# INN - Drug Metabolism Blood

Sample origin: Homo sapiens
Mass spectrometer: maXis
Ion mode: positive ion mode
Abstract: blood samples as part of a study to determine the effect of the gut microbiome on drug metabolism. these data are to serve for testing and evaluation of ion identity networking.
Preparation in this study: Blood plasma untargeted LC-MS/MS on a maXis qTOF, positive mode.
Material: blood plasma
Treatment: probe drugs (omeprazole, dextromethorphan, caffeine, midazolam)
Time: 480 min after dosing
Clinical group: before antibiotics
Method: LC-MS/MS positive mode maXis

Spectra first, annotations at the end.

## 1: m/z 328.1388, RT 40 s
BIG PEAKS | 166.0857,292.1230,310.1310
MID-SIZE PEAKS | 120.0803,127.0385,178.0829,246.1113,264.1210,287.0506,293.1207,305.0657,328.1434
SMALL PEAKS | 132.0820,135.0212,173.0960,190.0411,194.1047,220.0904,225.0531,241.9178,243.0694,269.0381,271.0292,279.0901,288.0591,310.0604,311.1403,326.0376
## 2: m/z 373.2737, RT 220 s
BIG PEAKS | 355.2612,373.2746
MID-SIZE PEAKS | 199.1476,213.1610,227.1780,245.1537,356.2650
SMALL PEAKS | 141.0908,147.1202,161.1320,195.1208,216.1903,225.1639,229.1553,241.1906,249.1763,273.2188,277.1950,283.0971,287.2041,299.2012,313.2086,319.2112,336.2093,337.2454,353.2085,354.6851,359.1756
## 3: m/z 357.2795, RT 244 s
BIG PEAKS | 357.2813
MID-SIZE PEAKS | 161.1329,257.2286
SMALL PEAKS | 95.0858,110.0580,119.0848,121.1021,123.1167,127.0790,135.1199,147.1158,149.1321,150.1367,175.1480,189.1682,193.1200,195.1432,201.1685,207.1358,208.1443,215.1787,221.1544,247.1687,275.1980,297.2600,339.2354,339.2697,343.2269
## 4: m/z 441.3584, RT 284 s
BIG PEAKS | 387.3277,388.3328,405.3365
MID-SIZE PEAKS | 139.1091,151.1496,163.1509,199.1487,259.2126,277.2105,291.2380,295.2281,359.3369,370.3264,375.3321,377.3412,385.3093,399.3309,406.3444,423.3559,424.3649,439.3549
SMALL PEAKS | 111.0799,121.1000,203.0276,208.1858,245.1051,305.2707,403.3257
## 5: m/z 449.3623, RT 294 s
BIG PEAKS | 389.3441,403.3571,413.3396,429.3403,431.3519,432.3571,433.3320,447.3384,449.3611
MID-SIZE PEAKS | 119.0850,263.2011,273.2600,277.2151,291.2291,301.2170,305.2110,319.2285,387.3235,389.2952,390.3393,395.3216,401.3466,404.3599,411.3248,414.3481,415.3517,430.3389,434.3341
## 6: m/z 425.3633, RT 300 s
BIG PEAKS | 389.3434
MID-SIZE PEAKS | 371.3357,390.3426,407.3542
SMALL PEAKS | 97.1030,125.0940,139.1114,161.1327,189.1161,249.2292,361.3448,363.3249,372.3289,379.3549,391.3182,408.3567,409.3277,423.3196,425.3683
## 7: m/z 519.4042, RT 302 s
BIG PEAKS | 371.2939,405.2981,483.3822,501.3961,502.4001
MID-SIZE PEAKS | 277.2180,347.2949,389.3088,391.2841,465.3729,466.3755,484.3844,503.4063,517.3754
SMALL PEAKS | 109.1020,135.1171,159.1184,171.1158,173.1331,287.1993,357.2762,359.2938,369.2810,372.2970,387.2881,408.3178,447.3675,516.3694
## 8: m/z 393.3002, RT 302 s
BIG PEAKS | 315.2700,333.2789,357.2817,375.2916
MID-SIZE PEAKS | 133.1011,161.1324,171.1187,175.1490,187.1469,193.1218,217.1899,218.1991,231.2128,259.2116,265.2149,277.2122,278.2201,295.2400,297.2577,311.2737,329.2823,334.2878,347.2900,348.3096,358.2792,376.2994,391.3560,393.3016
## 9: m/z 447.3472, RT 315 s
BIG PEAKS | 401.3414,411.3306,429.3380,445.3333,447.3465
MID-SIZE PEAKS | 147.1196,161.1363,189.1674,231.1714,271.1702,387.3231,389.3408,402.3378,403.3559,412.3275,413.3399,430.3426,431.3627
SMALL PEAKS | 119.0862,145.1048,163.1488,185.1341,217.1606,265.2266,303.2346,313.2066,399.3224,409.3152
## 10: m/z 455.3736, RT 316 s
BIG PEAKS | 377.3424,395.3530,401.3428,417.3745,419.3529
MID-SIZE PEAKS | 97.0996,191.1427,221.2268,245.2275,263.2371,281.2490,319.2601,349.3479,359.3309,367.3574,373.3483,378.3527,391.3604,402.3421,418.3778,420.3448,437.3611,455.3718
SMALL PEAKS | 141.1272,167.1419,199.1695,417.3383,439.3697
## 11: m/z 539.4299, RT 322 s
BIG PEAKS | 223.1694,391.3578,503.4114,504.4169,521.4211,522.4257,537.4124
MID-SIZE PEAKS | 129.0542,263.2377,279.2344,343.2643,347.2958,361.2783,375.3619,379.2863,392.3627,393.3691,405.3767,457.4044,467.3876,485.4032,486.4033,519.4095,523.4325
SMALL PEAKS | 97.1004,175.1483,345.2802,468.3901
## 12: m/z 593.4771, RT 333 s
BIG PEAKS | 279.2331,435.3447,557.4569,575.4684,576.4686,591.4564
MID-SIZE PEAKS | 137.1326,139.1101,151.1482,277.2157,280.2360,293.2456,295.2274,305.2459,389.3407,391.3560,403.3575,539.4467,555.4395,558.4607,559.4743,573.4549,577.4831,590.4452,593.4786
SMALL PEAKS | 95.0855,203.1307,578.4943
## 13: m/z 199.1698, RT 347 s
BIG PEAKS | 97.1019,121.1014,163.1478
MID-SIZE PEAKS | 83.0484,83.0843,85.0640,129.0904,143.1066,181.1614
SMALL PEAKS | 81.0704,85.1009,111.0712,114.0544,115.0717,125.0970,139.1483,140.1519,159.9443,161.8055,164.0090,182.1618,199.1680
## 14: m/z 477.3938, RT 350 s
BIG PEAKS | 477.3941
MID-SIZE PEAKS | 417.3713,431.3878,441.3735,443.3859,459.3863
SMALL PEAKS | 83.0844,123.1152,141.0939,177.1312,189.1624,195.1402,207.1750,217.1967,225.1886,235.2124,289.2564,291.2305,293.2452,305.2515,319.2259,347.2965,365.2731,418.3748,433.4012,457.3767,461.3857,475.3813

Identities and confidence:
1 (328.1388): Likely formula C15H21NO7 ([M+H]+, ion C15H22NO7+). Class: Carboxylic acids and derivatives.
2 (373.2737): Ion formula C24H37O3+; adduct and structure open. Class: Steroids and steroid derivatives.
3 (357.2795): Best ion formula, uncertain: C24H37O2+. Class: Steroids and steroid derivatives.
4 (441.3584): Fragment formulas: 405.3365 C26H45O3+, 387.3277 C26H43O2+, 377.3412 C25H45O2+, 295.2281 C18H31O3+, 199.1487 C15H19+, 151.1496 C11H19+. Ion formula C26H49O5+; adduct and structure open.
5 (449.3623): Peaks explained: 431.3519 C28H47O3+, 413.3396 C28H45O2+, 403.3571 C27H47O2+, 389.3441 C26H45O2+. Best ion formula, uncertain: C28H49O4+.
6 (425.3633): Main product ions: 407.3542 C26H47O3+, 389.3434 C26H45O2+, 139.1114 C9H15O+. Likely formula C26H48O4 ([M+H]+, ion C26H49O4+).
7 (519.4042): Ion formula C32H55O5+; adduct and structure open.
8 (393.3002): Ion formula C24H41O4+; adduct and structure open.
9 (447.3472): Best ion formula, uncertain: C28H47O4+.
10 (455.3736): Peaks explained: 395.3530 C25H47O3+, 377.3424 C25H45O2+. Likely formula C27H50O5 ([M+H]+, ion C27H51O5+).
11 (539.4299): Best ion formula, uncertain: C32H59O6+.
Ranked candidates for C32H58O6 [M+H]+: 13,20-dioxodotriacontanedioic acid, O=C(O)CCCCCCCCCCCC(=O)CCCCCCC(=O)CCCCCCCCCCCC(=O)O 0.10; none of these 0.90
12 (593.4771): Ion formula C36H65O6+; adduct and structure open.
13 (199.1698): Ion formula C12H23O2+; adduct and structure open. Class: Lactones.
14 (477.3938): Ion formula C30H53O4+; adduct and structure open.
